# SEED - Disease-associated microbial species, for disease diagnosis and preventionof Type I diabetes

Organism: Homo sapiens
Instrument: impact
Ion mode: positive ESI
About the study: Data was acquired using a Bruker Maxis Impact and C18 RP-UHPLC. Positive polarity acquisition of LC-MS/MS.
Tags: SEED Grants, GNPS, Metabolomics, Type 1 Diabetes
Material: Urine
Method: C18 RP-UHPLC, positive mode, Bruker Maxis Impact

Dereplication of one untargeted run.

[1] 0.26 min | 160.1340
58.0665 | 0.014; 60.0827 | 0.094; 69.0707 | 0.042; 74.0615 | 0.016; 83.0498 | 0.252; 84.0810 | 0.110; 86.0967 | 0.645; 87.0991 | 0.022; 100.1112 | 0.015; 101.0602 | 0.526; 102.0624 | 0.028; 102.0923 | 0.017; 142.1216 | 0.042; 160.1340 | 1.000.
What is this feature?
The ion is C8H18NO2+.
Assigned peaks: 160.1340: C8H18NO2+ (precursor) | 101.0602: C5H9O2+ | 86.0967: C5H12N+ | 84.0810: C5H10N+ | 83.0498: C5H7O+ | 69.0707: C5H9+

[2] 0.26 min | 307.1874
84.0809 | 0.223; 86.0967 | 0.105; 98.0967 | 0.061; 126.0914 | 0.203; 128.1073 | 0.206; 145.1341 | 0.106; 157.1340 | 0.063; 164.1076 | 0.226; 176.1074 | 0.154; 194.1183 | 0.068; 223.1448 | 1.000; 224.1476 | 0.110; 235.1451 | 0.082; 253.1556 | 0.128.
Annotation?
C13H27N2O6+; most likely C13H26N2O6 as [M+H]+. No structure assigned.
Assigned peaks: 253.1556: C13H21N2O3+ | 235.1451: C13H19N2O2+ | 223.1448: C12H19N2O2+ | 194.1183: C11H16NO2+ | 176.1074: C11H14NO+ | 164.1076: C10H14NO+ | 157.1340: C8H17N2O+ | 145.1341: C7H17N2O+ | 128.1073: C7H14NO+ | 126.0914: C7H12NO+ | 98.0967: C6H12N+ | 86.0967: C5H12N+ | 84.0809: C5H10N+
Chance of each structure for C13H26N2O6 [M+H]+: CC(=O)NCCCCCNCC(=O)C(O)C(O)C(O)CO (in silico) (18%) | CC(=O)NCCCCCNCC1(O)OC(CO)C(O)C1O (in silico) (3%) | other (79%)

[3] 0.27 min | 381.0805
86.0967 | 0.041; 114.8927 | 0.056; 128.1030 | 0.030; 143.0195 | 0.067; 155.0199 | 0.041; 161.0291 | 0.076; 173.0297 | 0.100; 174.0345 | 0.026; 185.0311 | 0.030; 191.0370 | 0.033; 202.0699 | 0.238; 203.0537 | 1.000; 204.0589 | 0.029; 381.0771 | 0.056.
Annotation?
Unknown.

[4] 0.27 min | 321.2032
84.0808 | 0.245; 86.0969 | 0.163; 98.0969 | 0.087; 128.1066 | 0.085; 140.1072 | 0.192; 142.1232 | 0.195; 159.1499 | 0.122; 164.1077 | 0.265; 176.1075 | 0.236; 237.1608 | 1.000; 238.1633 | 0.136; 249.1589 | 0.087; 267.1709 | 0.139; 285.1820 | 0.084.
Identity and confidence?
C14H29N2O6+; most likely C14H28N2O6 as [M+H]+. No structure assigned.
Assigned peaks: 285.1820: C14H25N2O4+ | 267.1709: C14H23N2O3+ | 249.1589: C14H21N2O2+ | 237.1608: C13H21N2O2+ | 176.1075: C11H14NO+ | 164.1077: C10H14NO+ | 159.1499: C8H19N2O+ | 142.1232: C8H16NO+ | 140.1072: C8H14NO+ | 128.1066: C7H14NO+ | 98.0969: C6H12N+ | 86.0969: C5H12N+ | 84.0808: C5H10N+
Chance of each structure for C14H28N2O6 [M+H]+: CCC(=O)NCCCCCNCC(=O)C(O)C(O)C(O)CO (in silico) (20%) | other (80%)

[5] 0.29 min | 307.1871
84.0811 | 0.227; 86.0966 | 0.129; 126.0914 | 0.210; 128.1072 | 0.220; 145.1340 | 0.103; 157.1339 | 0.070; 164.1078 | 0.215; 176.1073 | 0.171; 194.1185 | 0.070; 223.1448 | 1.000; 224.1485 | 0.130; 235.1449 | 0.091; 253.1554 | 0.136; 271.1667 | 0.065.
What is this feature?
C13H27N2O6+; most likely C13H26N2O6 as [M+H]+. No structure assigned.
Assigned peaks: 271.1667: C13H23N2O4+ | 253.1554: C13H21N2O3+ | 235.1449: C13H19N2O2+ | 223.1448: C12H19N2O2+ | 194.1185: C11H16NO2+ | 176.1073: C11H14NO+ | 164.1078: C10H14NO+ | 157.1339: C8H17N2O+ | 145.1340: C7H17N2O+ | 128.1072: C7H14NO+ | 126.0914: C7H12NO+ | 86.0966: C5H12N+ | 84.0811: C5H10N+
Chance of each structure for C13H26N2O6 [M+H]+: CC(=O)NCCCCCNCC(=O)C(O)C(O)C(O)CO (in silico) (18%) | CC(=O)NCCCCCNCC1(O)OC(CO)C(O)C1O (in silico) (3%) | other (79%)

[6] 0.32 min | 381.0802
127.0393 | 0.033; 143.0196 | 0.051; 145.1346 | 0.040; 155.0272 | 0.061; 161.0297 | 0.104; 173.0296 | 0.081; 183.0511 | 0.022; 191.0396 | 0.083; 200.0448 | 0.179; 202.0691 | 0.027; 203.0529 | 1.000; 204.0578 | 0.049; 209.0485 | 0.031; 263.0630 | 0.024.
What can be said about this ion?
Unknown.

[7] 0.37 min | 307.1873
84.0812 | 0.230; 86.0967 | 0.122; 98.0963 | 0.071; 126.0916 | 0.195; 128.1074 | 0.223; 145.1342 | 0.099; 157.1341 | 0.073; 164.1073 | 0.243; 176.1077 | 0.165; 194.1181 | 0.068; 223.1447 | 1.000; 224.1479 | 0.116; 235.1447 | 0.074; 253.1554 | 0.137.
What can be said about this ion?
C13H27N2O6+; most likely C13H26N2O6 as [M+H]+. No structure assigned.
Assigned peaks: 253.1554: C13H21N2O3+ | 235.1447: C13H19N2O2+ | 223.1447: C12H19N2O2+ | 194.1181: C11H16NO2+ | 176.1077: C11H14NO+ | 164.1073: C10H14NO+ | 157.1341: C8H17N2O+ | 145.1342: C7H17N2O+ | 128.1074: C7H14NO+ | 126.0916: C7H12NO+ | 98.0963: C6H12N+ | 86.0967: C5H12N+ | 84.0812: C5H10N+
Chance of each structure for C13H26N2O6 [M+H]+: CC(=O)NCCCCCNCC(=O)C(O)C(O)C(O)CO (in silico) (18%) | CC(=O)NCCCCCNCC1(O)OC(CO)C(O)C1O (in silico) (3%) | other (79%)

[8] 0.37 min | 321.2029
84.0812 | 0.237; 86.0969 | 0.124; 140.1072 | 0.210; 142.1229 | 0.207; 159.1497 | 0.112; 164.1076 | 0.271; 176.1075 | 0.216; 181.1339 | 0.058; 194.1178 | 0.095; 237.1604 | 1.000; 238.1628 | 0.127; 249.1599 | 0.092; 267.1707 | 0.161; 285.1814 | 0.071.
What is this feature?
C14H29N2O6+; most likely C14H28N2O6 as [M+H]+. No structure assigned.
Assigned peaks: 285.1814: C14H25N2O4+ | 267.1707: C14H23N2O3+ | 249.1599: C14H21N2O2+ | 237.1604: C13H21N2O2+ | 194.1178: C11H16NO2+ | 176.1075: C11H14NO+ | 164.1076: C10H14NO+ | 159.1497: C8H19N2O+ | 142.1229: C8H16NO+ | 140.1072: C8H14NO+ | 86.0969: C5H12N+ | 84.0812: C5H10N+
Chance of each structure for C14H28N2O6 [M+H]+: CCC(=O)NCCCCCNCC(=O)C(O)C(O)C(O)CO (in silico) (20%) | other (80%)

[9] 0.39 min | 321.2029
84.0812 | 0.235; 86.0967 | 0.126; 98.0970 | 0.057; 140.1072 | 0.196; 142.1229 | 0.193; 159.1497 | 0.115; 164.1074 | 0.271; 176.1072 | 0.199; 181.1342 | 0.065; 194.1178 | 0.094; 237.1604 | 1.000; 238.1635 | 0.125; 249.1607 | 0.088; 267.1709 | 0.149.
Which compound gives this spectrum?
C14H29N2O6+; most likely C14H28N2O6 as [M+H]+. No structure assigned.
Assigned peaks: 267.1709: C14H23N2O3+ | 249.1607: C14H21N2O2+ | 237.1604: C13H21N2O2+ | 194.1178: C11H16NO2+ | 176.1072: C11H14NO+ | 164.1074: C10H14NO+ | 159.1497: C8H19N2O+ | 142.1229: C8H16NO+ | 140.1072: C8H14NO+ | 98.0970: C6H12N+ | 86.0967: C5H12N+ | 84.0812: C5H10N+
Chance of each structure for C14H28N2O6 [M+H]+: CCC(=O)NCCCCCNCC(=O)C(O)C(O)C(O)CO (in silico) (20%) | other (80%)

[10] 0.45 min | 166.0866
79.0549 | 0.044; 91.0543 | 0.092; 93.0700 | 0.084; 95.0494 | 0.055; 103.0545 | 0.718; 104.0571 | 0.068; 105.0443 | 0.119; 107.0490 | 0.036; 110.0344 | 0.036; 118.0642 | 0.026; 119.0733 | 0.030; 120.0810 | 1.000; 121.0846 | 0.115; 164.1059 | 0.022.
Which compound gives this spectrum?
[M+H]+ of Phenylalanine (C9H11NO2); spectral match. NC(Cc1ccccc1)C(=O)O.
Assigned peaks: 120.0810: C8H10N+ phenylalanine immonium | 103.0545: C8H7+ | 95.0494: C6H7O+ | 93.0700: C7H9+ from *Cc1ccccc1 | 91.0543: C7H7+ benzyl/tropylium | 79.0549: C6H7+ from *c1ccccc1

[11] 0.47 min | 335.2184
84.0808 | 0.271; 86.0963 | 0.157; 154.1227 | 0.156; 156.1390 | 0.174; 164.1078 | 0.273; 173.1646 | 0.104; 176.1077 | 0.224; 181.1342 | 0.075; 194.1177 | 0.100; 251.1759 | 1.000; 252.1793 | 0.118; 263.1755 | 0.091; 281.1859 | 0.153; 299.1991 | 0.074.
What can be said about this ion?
C15H31N2O6+; most likely C15H30N2O6 as [M+H]+. No structure assigned.
Assigned peaks: 299.1991: C15H27N2O4+ | 281.1859: C15H25N2O3+ | 263.1755: C15H23N2O2+ | 251.1759: C14H23N2O2+ | 181.1342: C10H17N2O+ | 176.1077: C11H14NO+ | 173.1646: C9H21N2O+ | 164.1078: C10H14NO+ | 156.1390: C9H18NO+ | 154.1227: C9H16NO+ | 86.0963: C5H12N+ | 84.0808: C5H10N+
Chance of each structure for C15H30N2O6 [M+H]+: CCCC(=O)NCCCCCNCC(=O)C(O)C(O)C(O)CO (in silico) (11%) | other (89%)

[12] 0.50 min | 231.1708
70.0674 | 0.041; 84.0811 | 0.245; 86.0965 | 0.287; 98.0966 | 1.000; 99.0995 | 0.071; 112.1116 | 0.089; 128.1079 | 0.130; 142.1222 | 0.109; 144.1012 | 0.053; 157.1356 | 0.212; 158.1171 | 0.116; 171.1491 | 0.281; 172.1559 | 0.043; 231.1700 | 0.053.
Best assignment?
C11H23N2O3+; most likely C11H22N2O3 as [M+H]+. No structure assigned.
Assigned peaks: 231.1700: C11H23N2O3+ (precursor) | 171.1491: C9H19N2O+ | 158.1171: C8H16NO2+ | 144.1012: C7H14NO2+ | 142.1222: C8H16NO+ | 128.1079: C7H14NO+ | 112.1116: C7H14N+ | 98.0966: C6H12N+ | 86.0965: C5H12N+ | 84.0811: C5H10N+

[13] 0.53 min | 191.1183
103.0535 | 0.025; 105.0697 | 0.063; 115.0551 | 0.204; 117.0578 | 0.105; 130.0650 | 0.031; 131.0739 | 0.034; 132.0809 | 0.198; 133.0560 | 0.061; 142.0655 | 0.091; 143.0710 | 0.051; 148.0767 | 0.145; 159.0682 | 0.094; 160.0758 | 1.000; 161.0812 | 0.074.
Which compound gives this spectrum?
C11H15N2O+; most likely C11H14N2O as [M+H]+. No structure assigned. Class: Indoles and derivatives.
Assigned peaks: 160.0758: C10H10NO+ | 148.0767: C9H10NO+ | 142.0655: C10H8N+ | 132.0809: C9H10N+ | 117.0578: C8H7N+• | 115.0551: C9H7+ | 105.0697: C8H9+
Chance of each structure for C11H14N2O [M+H]+: N-Methylserotonin, CNCCc1c[nH]c2ccc(O)cc12 (41%) | Norpsilocin, CNCCc1c[nH]c2cccc(O)c12 (8%) | other (51%)

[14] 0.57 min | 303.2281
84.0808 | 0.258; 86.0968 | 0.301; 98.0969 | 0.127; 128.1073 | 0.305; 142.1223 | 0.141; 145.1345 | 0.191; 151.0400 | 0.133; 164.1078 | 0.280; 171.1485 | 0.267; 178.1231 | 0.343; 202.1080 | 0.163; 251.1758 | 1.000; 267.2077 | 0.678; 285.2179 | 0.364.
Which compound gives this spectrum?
Formula C15H30N2O4 ([M+H]+), rings plus double bonds: 2. No structure assigned.
Assigned peaks: 285.2179: C15H29N2O3+ | 267.2077: C15H27N2O2+ | 251.1758: C14H23N2O2+ | 202.1080: C9H16NO4+ | 171.1485: C9H19N2O+ | 164.1078: C10H14NO+ | 151.0400: C8H7O3+ | 145.1345: C7H17N2O+ | 142.1223: C8H16NO+ | 128.1073: C7H14NO+ | 98.0969: C6H12N+ | 86.0968: C5H12N+ | 84.0808: C5H10N+

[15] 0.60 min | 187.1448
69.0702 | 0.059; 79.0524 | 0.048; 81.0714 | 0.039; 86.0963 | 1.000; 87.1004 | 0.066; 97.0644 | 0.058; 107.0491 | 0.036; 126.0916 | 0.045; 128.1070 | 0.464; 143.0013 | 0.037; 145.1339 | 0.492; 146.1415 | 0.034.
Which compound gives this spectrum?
[M+H]+ of N-(5-acetamidopentyl)acetamide (C9H18N2O2); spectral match. CC(=O)NCCCCCNC(C)=O.
Assigned peaks: 145.1339: C7H17N2O+ | 128.1070: C7H14NO+ from *CCCCCNC(C)=O | 86.0963: C5H12N+

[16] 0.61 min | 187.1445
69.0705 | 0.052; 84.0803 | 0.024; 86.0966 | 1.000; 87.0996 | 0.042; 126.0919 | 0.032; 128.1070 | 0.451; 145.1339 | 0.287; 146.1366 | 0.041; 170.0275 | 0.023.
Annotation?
[M+H]+ of N-(5-acetamidopentyl)acetamide (C9H18N2O2); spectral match. O=C(C)NCCCCCNC(C)=O.
Assigned peaks: 145.1339: C7H17N2O+ | 128.1070: C7H14NO+ from *CCCCCNC(C)=O | 86.0966: C5H12N+

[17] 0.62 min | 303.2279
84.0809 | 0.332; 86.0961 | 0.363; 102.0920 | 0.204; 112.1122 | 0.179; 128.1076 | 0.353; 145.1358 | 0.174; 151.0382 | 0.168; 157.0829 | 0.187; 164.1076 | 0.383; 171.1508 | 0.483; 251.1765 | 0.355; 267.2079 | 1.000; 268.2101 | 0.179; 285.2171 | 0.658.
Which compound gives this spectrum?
Tentative composition C15H31N2O4+.
Assigned peaks: 285.2171: C15H29N2O3+ | 267.2079: C15H27N2O2+ | 251.1765: C14H23N2O2+ | 171.1508: C9H19N2O+ | 164.1076: C10H14NO+ | 128.1076: C7H14NO+ | 112.1122: C7H14N+ | 102.0920: C5H12NO+ | 86.0961: C5H12N+ | 84.0809: C5H10N+

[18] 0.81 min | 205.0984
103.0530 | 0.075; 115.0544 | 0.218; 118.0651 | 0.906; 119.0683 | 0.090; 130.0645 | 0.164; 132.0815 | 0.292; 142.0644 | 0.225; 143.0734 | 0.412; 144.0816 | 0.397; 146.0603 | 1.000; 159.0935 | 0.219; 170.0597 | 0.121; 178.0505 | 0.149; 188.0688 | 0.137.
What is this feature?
Tryptophan, C11H12N2O2, [M+H]+, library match (level 2). SMILES NC(Cc1c[nH]c2ccccc12)C(=O)O.
Assigned peaks: 170.0597: C11H8NO+ | 146.0603: C9H8NO+ | 144.0816: C10H10N+ | 143.0734: C10H9N+• | 142.0644: C10H8N+ | 132.0815: C9H10N+ from *Cc1c[nH]c2ccccc12 | 130.0645: C9H8N+ indolylmethyl (quinolinium) | 118.0651: C8H8N+ from *c1c[nH]c2ccccc12 | 115.0544: C9H7+

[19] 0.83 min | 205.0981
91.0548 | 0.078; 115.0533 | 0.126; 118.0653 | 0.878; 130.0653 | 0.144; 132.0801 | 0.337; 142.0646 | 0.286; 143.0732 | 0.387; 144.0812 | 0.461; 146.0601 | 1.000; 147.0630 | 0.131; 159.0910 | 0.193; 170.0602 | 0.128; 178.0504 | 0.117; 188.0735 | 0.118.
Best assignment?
[M+H]+ of Tryptophan (C11H12N2O2); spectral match. NC(Cc1c[nH]c2ccccc12)C(=O)O.
Assigned peaks: 170.0602: C11H8NO+ | 159.0910: C10H11N2+ tryptophan immonium | 146.0601: C9H8NO+ | 144.0812: C10H10N+ | 143.0732: C10H9N+• | 142.0646: C10H8N+ | 132.0801: C9H10N+ from *Cc1c[nH]c2ccccc12 | 130.0653: C9H8N+ indolylmethyl (quinolinium) | 118.0653: C8H8N+ from *c1c[nH]c2ccccc12 | 91.0548: C7H7+

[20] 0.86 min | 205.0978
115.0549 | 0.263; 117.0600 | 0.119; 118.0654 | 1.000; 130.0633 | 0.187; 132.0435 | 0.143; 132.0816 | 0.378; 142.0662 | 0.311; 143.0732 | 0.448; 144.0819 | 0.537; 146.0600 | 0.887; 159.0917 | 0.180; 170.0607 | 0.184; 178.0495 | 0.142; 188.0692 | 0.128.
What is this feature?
Putatively Tryptophan (C11H12N2O2, [M+H]+): NC(Cc1c[nH]c2ccccc12)C(=O)O.
Assigned peaks: 170.0607: C11H8NO+ | 159.0917: C10H11N2+ tryptophan immonium | 146.0600: C9H8NO+ | 144.0819: C10H10N+ | 143.0732: C10H9N+• | 142.0662: C10H8N+ | 132.0816: C9H10N+ from *Cc1c[nH]c2ccccc12 | 118.0654: C8H8N+ from *c1c[nH]c2ccccc12 | 115.0549: C9H7+

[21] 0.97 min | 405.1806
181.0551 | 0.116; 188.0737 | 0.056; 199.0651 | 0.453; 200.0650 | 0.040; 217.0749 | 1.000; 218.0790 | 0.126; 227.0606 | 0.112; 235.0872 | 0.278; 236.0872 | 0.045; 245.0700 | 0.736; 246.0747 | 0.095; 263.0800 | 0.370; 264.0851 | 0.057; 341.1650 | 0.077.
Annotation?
Unknown.

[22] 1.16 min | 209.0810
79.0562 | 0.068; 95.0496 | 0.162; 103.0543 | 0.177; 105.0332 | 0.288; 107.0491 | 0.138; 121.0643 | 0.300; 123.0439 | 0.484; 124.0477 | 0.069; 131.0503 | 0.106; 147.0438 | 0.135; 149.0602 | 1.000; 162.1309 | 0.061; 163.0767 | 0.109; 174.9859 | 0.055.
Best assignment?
The ion is C11H13O4+.
Assigned peaks: 163.0767: C10H11O2+ | 149.0602: C9H9O2+ | 147.0438: C9H7O2+ | 131.0503: C9H7O+ | 123.0439: C7H7O2+ | 121.0643: C8H9O+ | 107.0491: C7H7O+ | 105.0332: C7H5O+ | 103.0543: C8H7+ | 95.0496: C6H7O+

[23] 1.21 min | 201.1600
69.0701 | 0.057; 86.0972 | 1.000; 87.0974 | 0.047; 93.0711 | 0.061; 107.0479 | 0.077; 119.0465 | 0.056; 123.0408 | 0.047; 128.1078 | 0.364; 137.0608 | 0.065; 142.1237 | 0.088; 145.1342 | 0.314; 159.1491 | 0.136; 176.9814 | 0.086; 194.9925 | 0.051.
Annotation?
Level 3: C10H20N2O2 | [M+H]+ | O=C(C)NCCCCCNC(=O)CC or isomer.
Assigned peaks: 159.1491: C8H19N2O+ | 145.1342: C7H17N2O+ | 142.1237: C8H16NO+ | 128.1078: C7H14NO+ | 86.0972: C5H12N+ | 69.0701: C5H9+

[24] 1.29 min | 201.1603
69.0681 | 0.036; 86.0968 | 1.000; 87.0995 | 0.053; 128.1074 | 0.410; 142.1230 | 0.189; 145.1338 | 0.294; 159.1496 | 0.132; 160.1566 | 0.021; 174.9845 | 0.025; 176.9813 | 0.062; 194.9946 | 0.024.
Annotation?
C10H20N2O2, [M+H]+: C(CCCNC(C)=O)CNC(=O)CC or an isomer (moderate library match).
Assigned peaks: 159.1496: C8H19N2O+ | 145.1338: C7H17N2O+ | 142.1230: C8H16NO+ | 128.1074: C7H14NO+ | 86.0968: C5H12N+

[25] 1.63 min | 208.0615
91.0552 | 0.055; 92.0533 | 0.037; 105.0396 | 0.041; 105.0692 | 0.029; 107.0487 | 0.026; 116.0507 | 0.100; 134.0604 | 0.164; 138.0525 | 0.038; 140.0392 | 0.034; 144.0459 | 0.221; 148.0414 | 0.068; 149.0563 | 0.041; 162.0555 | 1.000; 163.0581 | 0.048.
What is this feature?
C10H10NO4+; most likely C10H9NO4 as [M+H]+. No structure assigned. Class: Indoles and derivatives.
Assigned peaks: 162.0555: C9H8NO2+ | 144.0459: C9H6NO+ | 134.0604: C8H8NO+ | 116.0507: C8H6N+ | 91.0552: C7H7+
Chance of each structure for C10H9NO4 [M+H]+: 2-(7-hydroxy-2-oxo-1,3-dihydroindol-3-yl)acetic acid, O=C(O)CC1C(=O)Nc2c(O)cccc21 (14%) | 2-(6-hydroxy-2-oxo-1,3-dihydroindol-3-yl)acetic acid, O=C(O)CC1C(=O)Nc2cc(O)ccc21 (5%) | 2-(5-hydroxy-2-oxo-1,3-dihydroindol-3-yl)acetic acid, O=C(O)CC1C(=O)Nc2ccc(O)cc21 (in silico) (3%) | other (78%)

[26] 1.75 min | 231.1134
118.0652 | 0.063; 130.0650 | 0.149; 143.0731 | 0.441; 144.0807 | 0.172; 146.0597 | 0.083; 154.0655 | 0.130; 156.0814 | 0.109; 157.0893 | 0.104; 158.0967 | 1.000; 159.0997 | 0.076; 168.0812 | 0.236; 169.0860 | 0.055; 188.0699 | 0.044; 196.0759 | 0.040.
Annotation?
Tetrahydroharman-3-carboxylic acid, C13H14N2O2, [M+H]+, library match (level 2). SMILES CC1NC(C(=O)O)Cc2c1[nH]c1ccccc21.
Assigned peaks: 196.0759: C13H10NO+ | 188.0699: C11H10NO2+ | 168.0812: C12H10N+ | 158.0967: C11H12N+ | 157.0893: C11H11N+• | 156.0814: C11H10N+ | 154.0655: C11H8N+ | 146.0597: C9H8NO+ | 144.0807: C10H10N+ | 143.0731: C10H9N+• | 130.0650: C9H8N+ indolylmethyl (quinolinium) | 118.0652: C8H8N+

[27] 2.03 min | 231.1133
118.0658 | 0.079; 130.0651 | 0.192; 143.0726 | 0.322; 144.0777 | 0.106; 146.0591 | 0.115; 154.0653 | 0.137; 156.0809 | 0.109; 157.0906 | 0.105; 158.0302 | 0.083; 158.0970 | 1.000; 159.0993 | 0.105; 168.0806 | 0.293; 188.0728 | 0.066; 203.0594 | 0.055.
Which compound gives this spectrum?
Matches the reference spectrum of Tetrahydroharman-3-carboxylic acid. Formula C13H14N2O2, ion [M+H]+, structure CC1NC(C(=O)O)Cc2c1[nH]c1ccccc21.
Assigned peaks: 168.0806: C12H10N+ | 158.0970: C11H12N+ | 156.0809: C11H10N+ | 154.0653: C11H8N+ | 143.0726: C10H9N+• | 130.0651: C9H8N+ indolylmethyl (quinolinium) | 118.0658: C8H8N+

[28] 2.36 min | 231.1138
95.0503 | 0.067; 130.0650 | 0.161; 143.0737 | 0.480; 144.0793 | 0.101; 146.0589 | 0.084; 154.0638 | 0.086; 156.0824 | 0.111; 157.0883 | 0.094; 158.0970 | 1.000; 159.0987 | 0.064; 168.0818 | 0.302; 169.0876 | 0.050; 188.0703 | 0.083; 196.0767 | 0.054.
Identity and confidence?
Neutral formula C13H14N2O2 ([M+H]+); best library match Tetrahydroharman-3-carboxylic acid, SMILES c1cccc2c3c([nH]c12)C(C)NC(C(=O)O)C3.
Assigned peaks: 196.0767: C13H10NO+ | 188.0703: C11H10NO2+ | 168.0818: C12H10N+ | 158.0970: C11H12N+ | 156.0824: C11H10N+ | 143.0737: C10H9N+• | 130.0650: C9H8N+ indolylmethyl (quinolinium)

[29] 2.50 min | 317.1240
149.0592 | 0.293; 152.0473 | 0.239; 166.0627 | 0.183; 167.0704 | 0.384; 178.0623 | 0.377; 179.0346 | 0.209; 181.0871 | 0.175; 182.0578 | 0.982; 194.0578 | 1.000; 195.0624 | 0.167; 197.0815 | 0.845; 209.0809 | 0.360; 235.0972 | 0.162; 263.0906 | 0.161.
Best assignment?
C14H21O8+; most likely C14H20O8 as [M+H]+. No structure assigned.
Assigned peaks: 263.0906: C14H15O5+ | 235.0972: C13H15O4+ | 209.0809: C11H13O4+ | 197.0815: C10H13O4+ | 194.0578: C10H10O4+• | 182.0578: C9H10O4+• | 181.0871: C10H13O3+ | 178.0623: C10H10O3+• | 167.0704: C9H11O3+ | 166.0627: C9H10O3+• | 152.0473: C8H8O3+• | 149.0592: C9H9O2+

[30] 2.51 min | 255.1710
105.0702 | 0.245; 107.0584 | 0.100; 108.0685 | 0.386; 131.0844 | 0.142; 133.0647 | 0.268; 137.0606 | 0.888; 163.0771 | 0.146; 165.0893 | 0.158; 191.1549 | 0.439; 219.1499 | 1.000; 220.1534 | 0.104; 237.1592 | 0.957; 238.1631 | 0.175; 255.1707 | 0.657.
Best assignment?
C13H23N2O3+; most likely C13H22N2O3 as [M+H]+. No structure assigned.
Assigned peaks: 255.1707: C13H23N2O3+ (precursor) | 237.1592: C13H21N2O2+ | 219.1499: C13H19N2O+ | 191.1549: C12H19N2+ | 137.0606: C8H9O2+ | 133.0647: C9H9O+ | 108.0685: C6H8N2+• | 105.0702: C8H9+

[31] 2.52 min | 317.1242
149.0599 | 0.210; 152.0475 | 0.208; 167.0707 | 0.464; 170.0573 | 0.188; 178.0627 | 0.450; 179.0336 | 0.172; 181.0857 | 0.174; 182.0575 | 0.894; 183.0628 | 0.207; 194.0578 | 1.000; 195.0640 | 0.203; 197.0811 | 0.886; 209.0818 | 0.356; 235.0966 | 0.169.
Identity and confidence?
C14H21O8+; most likely C14H20O8 as [M+H]+. No structure assigned.
Assigned peaks: 235.0966: C13H15O4+ | 209.0818: C11H13O4+ | 197.0811: C10H13O4+ | 194.0578: C10H10O4+• | 182.0575: C9H10O4+• | 181.0857: C10H13O3+ | 178.0627: C10H10O3+• | 170.0573: C8H10O4+• | 167.0707: C9H11O3+ | 152.0475: C8H8O3+• | 149.0599: C9H9O2+

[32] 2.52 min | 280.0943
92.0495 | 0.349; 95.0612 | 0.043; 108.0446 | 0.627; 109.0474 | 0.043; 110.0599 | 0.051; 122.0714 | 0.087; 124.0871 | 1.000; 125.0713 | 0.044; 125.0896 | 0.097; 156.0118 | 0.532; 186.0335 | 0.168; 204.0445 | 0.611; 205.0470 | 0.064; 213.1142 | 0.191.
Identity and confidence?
Unassigned.

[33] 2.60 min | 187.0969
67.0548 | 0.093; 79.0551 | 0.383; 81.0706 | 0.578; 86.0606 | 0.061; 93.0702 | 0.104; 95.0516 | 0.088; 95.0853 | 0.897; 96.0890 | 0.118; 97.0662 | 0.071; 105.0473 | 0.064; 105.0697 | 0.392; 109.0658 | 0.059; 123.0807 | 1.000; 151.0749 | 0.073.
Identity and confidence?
C9H15O4+; most likely C9H14O4 as [M+H]+. No structure assigned.
Assigned peaks: 151.0749: C9H11O2+ | 123.0807: C8H11O+ | 109.0658: C7H9O+ | 105.0697: C8H9+ | 97.0662: C6H9O+ | 95.0853: C7H11+ | 93.0702: C7H9+ | 81.0706: C6H9+ | 79.0551: C6H7+ | 67.0548: C5H7+
